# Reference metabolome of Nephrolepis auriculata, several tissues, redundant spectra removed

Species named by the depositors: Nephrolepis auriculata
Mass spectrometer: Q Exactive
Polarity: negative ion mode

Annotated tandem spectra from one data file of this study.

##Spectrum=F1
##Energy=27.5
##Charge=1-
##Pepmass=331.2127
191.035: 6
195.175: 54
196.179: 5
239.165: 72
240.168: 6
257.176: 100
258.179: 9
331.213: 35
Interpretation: The ion is C17H31O6-.
Peaks:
m/z 195.175 C13H23O-
m/z 239.165 C14H23O3-
m/z 257.176 C14H25O4-
m/z 331.213 C17H31O6- precursor

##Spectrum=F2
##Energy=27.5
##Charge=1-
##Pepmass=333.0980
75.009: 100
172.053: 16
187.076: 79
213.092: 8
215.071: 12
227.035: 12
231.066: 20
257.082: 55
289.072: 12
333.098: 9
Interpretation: The ion is C17H17O7-.
Peaks:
m/z 75.009 C2H3O3-
m/z 172.053 C11H8O2-•
m/z 187.076 C12H11O2-
m/z 213.092 C14H13O2-
m/z 215.071 C13H11O3-
m/z 227.035 C13H7O4-
m/z 231.066 C13H11O4-
m/z 257.082 C15H13O4-
m/z 289.072 C15H13O6-
m/z 333.098 C17H17O7- precursor

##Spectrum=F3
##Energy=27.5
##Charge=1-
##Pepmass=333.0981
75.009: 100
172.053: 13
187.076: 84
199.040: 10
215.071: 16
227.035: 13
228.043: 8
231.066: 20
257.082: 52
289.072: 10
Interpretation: The ion is C17H17O7-.
Peaks:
m/z 75.009 C2H3O3-
m/z 172.053 C11H8O2-•
m/z 187.076 C12H11O2-
m/z 199.040 C12H7O3-
m/z 215.071 C13H11O3-
m/z 227.035 C13H7O4-
m/z 231.066 C13H11O4-
m/z 257.082 C15H13O4-
m/z 289.072 C15H13O6-

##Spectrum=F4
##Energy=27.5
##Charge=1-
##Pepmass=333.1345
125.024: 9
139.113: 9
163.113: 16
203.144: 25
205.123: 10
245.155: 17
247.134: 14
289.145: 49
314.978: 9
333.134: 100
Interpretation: Ion C18H21O6-, likely [M-H]- of C18H22O6; structure open.
Peaks:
m/z 125.024 C6H5O3-
m/z 139.113 C9H15O-
m/z 163.113 C11H15O-
m/z 203.144 C14H19O-
m/z 205.123 C13H17O2-
m/z 245.155 C16H21O2-
m/z 247.134 C15H19O3-
m/z 289.145 C17H21O4-
m/z 333.134 C18H21O6- precursor

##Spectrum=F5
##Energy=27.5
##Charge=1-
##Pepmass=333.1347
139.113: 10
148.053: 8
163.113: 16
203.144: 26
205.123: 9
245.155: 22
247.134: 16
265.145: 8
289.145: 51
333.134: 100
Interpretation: Ion C18H21O6-, likely [M-H]- of C18H22O6; structure open.
Peaks:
m/z 139.113 C9H15O-
m/z 148.053 C9H8O2-•
m/z 163.113 C11H15O-
m/z 203.144 C14H19O-
m/z 205.123 C13H17O2-
m/z 245.155 C16H21O2-
m/z 247.134 C15H19O3-
m/z 289.145 C17H21O4-
m/z 333.134 C18H21O6- precursor
